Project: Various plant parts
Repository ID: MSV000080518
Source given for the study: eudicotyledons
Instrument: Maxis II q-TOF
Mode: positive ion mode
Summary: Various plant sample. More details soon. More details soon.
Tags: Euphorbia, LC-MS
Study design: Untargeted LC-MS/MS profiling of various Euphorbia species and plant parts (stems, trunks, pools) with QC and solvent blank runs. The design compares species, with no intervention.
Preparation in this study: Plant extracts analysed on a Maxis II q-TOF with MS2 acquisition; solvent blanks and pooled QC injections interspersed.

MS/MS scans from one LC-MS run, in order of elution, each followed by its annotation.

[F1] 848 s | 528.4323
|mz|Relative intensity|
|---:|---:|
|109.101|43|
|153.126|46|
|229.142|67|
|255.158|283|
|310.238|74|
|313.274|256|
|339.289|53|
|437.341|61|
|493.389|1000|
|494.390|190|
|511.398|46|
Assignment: No confident match or formula.

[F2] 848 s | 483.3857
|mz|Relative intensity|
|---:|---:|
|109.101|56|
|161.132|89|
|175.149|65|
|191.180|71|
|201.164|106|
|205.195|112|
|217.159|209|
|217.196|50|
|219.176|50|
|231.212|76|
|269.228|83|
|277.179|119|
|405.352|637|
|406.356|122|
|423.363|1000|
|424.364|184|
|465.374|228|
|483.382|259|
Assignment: Fragments: 465.374 C32H49O2+, 423.363 C30H47O+, 405.352 C30H45+, 277.179 C17H25O3+, 217.159 C15H21O+, 205.195 C15H25+. Composition C32H51O3+; not identified further. Likely class: Prenol lipids.

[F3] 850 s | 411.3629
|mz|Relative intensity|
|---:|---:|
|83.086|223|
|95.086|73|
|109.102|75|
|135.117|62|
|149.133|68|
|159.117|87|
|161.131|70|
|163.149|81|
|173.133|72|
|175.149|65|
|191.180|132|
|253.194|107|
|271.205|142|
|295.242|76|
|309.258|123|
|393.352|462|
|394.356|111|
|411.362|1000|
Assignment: Assigned ions: 393.352 C29H45+, 83.086 C6H11+. Composition C29H47O+; not identified further. Likely class: Steroids and steroid derivatives.

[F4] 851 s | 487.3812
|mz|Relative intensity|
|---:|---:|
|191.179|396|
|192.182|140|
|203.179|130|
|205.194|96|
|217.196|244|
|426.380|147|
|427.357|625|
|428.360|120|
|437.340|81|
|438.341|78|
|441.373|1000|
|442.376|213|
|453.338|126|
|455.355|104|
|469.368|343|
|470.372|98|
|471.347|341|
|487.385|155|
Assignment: Peaks explained: 469.368 C31H49O3+, 441.373 C30H49O2+, 427.357 C29H47O2+. Composition C31H51O4+; not identified further.

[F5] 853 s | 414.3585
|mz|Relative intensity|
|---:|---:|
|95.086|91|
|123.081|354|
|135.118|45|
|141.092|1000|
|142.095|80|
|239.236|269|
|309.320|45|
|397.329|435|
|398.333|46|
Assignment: Assigned ions: 397.329 C24H45O4+, 239.236 C16H31O+, 141.092 C8H13O2+, 123.081 C8H11O+. Composition C24H48NO4+; not identified further.

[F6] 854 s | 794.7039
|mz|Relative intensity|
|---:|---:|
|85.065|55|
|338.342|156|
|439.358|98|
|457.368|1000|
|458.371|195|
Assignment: Unassigned.

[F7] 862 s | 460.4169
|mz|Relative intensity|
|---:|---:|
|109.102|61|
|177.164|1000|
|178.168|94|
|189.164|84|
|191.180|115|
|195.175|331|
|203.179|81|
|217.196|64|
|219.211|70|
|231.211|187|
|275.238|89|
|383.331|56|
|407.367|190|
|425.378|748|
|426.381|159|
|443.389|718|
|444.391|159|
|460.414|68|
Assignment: Peaks explained: 443.389 C30H51O2+, 425.378 C30H49O+, 407.367 C30H47+, 231.211 C17H27+, 195.175 C13H23O+, 177.164 C13H21+. Composition C30H54NO2+; not identified further.

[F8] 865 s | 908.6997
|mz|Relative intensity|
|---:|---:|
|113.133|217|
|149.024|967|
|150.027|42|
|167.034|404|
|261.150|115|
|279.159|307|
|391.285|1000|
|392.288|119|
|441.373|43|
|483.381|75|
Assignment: Unassigned.

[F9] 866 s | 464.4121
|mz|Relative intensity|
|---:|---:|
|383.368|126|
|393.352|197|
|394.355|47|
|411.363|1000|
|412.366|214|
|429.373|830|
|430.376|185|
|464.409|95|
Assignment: Assigned ions: 429.373 C29H49O2+, 411.363 C29H47O+. Ion C29H54NO3+, likely [M+NH4]+ of C29H50O3; structure open.

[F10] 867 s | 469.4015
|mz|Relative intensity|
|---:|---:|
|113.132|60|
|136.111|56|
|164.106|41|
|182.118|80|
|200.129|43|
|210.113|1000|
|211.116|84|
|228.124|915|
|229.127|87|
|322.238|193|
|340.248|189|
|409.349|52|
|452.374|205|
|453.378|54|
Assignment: Fragments: 452.374 C27H50NO4+, 340.248 C19H34NO4+, 228.124 C11H18NO4+, 210.113 C11H16NO3+. Best ion formula, uncertain: C27H53N2O4+.

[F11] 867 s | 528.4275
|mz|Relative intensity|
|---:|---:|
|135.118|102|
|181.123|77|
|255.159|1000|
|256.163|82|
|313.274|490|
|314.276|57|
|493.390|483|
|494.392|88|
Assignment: Fragments: 313.274 C19H37O3+, 255.159 C14H23O4+. Composition C30H58NO6+; not identified further.

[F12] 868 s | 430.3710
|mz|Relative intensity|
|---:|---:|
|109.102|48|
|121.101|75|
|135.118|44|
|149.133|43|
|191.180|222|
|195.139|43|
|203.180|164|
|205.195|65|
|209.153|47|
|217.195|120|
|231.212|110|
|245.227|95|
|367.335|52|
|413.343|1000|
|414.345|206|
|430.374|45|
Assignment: Fragments: 413.343 C28H45O2+, 217.195 C16H25+. Best ion formula, uncertain: C28H48NO2+. Co-elutes with F9, which gives this ion as a fragment: possibly formed in the source.

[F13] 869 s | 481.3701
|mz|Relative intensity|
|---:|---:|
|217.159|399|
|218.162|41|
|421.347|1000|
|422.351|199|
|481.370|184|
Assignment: Composition C32H49O3+; not identified further. Likely class: Prenol lipids.

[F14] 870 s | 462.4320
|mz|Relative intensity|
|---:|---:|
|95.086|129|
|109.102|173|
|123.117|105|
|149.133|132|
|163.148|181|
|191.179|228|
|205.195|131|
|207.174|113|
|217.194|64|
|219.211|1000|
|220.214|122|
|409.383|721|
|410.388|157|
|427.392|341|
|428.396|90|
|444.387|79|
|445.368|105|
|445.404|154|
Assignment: Assigned ions: 427.392 C30H51O+, 409.383 C30H49+, 219.211 C16H27+. Ion C30H56NO2+, likely [M+NH4]+ of C30H52O2; structure open.

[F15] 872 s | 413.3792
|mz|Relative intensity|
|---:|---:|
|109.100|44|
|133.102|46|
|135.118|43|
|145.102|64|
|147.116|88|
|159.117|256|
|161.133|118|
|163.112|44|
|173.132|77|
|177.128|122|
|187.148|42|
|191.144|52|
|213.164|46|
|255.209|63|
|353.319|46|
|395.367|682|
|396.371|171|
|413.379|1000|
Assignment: Fragments: 395.367 C29H47+, 159.117 C12H15+. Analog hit: 7alpha-Hydroxycholesterol | CC(C)CCCC(C)C1CCC2C3C(O)C=C4CC(O)CCC4(C)C3CCC12C | [M+H-H2O]+ | delta +28.0313 | +C2H4. That gives C29H49O+. The scaffold is a hypothesis.

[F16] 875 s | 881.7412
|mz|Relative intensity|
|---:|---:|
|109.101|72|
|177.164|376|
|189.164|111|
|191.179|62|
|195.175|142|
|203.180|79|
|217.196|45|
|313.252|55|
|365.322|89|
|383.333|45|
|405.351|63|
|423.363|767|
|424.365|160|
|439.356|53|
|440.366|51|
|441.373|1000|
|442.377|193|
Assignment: Peaks explained: 441.373 C30H49O2+, 423.363 C30H47O+, 195.175 C13H23O+, 177.164 C13H21+. Composition C60H97O4+; not identified further.

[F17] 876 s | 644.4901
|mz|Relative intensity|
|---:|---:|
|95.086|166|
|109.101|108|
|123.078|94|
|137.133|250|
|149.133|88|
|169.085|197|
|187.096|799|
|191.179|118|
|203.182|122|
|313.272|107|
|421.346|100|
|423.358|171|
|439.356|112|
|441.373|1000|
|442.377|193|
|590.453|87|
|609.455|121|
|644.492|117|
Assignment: Ion C39H66NO6+, likely [M+NH4]+ of C39H62O6; structure open. Likely class: Prenol lipids.

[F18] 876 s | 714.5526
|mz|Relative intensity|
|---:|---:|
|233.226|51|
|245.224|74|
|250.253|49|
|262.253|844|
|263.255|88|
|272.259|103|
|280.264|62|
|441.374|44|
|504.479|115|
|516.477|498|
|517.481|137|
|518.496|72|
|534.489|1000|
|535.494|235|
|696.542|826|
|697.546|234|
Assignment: Fragments: 534.489 C34H64NO3+, 262.253 C18H32N+. Ion C40H76NO9+, likely [M+H]+ of C40H75NO9; structure open. Likely class: Sphingolipids.

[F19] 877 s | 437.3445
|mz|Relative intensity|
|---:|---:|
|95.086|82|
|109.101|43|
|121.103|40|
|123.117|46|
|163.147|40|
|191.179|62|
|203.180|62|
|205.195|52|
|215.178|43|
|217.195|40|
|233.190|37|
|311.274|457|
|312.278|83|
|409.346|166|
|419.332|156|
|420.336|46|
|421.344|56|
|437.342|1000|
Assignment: Fragment formulas: 419.332 C30H43O+, 409.346 C29H45O+, 311.274 C23H35+, 95.086 C7H11+. Best ion formula, uncertain: C30H45O2+. May be an in-source fragment.

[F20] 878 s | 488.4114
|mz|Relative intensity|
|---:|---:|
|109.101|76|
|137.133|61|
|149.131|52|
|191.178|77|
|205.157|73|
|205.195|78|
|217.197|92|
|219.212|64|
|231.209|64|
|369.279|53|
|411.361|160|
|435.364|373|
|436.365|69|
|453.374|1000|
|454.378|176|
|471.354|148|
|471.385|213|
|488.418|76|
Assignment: Assigned ions: 453.374 C31H49O2+, 435.364 C31H47O+. Ion C31H54NO3+, likely [M+NH4]+ of C31H50O3; structure open.

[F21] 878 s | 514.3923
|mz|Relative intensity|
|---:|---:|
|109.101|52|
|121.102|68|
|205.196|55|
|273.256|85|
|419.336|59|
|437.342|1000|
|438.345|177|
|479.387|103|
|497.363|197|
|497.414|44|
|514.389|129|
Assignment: Assigned ions: 497.363 C32H49O4+, 437.342 C30H45O2+, 273.256 C20H33+, 205.196 C15H25+. Ion C32H52NO4+, likely [M+NH4]+ of C32H48O4; structure open.
Structure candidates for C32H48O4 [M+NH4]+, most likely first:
CC(=O)OC1CCC2(C)C(CCC3(C)C2CC=C2C4CC5(C)CC(OC5=O)C4(C)CCC23C)C1(C)C: 10%
CC(=O)OC1CCC2(C)C(CCC3(C)C2CCC2C4=C(C(C)C)C(=O)C(=O)C4(C)CCC23C)C1(C)C: 5%
CC(=O)OC1CCC2(C)C(CCC3(C)C2CCC2C4=C(C(C)C)C(=O)CC4(C=O)CCC23C)C1(C)C: 4%
none of these: 81%

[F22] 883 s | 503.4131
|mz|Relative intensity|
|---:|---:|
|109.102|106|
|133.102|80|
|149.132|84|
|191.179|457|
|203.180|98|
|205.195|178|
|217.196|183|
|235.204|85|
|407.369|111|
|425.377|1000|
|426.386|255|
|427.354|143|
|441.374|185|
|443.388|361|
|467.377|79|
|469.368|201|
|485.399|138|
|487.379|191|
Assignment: Peaks explained: 487.379 C31H51O4+, 469.368 C31H49O3+, 443.388 C30H51O2+, 441.374 C30H49O2+, 425.377 C30H49O+, 217.196 C16H25+. Composition C32H55O4+; not identified further.

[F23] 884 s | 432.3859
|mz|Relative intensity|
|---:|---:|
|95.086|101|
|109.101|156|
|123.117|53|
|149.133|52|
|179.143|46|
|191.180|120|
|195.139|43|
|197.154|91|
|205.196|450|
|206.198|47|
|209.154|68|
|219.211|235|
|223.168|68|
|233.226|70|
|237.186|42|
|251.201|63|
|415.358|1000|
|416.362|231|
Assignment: Assigned ions: 415.358 C28H47O2+, 219.211 C16H27+, 205.196 C15H25+, 109.101 C8H13+. Composition C28H50NO2+; not identified further.

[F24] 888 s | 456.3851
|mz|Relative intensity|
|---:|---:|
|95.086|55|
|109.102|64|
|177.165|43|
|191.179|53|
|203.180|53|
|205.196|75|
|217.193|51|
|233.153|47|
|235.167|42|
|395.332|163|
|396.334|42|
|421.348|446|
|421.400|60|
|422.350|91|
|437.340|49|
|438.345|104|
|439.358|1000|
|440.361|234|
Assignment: Assigned ions: 439.358 C30H47O2+, 421.348 C30H45O+, 395.332 C28H43O+. Composition C30H50NO2+; not identified further.

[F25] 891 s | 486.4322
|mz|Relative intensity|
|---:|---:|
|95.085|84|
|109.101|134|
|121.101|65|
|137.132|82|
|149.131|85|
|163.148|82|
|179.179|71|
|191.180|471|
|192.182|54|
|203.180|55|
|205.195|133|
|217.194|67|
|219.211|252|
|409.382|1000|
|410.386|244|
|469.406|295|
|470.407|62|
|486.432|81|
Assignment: Fragments: 469.406 C32H53O2+, 409.382 C30H49+. Composition C32H56NO2+; not identified further. Likely class: Prenol lipids.

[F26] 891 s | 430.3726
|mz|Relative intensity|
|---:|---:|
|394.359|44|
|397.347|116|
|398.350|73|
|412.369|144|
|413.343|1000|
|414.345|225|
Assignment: Not annotated.

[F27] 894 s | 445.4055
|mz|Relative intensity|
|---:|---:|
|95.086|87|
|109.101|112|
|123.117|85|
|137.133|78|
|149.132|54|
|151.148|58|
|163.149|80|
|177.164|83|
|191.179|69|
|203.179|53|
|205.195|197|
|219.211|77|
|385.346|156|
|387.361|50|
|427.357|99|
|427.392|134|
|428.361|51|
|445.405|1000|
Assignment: Peaks explained: 427.392 C30H51O+, 385.346 C27H45O+, 205.195 C15H25+, 177.164 C13H21+, 109.101 C8H13+, 95.086 C7H11+. Composition C30H53O2+; not identified further.

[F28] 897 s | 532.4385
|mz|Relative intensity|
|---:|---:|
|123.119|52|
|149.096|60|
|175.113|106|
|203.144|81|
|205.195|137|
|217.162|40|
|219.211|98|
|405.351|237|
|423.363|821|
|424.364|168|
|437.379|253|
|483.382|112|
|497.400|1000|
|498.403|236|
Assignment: Composition C33H58NO4+; not identified further.

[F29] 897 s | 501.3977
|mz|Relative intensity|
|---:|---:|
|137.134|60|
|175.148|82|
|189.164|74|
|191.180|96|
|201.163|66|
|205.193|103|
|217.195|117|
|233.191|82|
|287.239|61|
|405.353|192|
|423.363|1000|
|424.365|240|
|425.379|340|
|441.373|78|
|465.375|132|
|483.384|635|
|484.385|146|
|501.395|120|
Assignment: Fragment formulas: 483.384 C32H51O3+, 423.363 C30H47O+. Composition C32H53O4+; not identified further. Likely class: Prenol lipids.
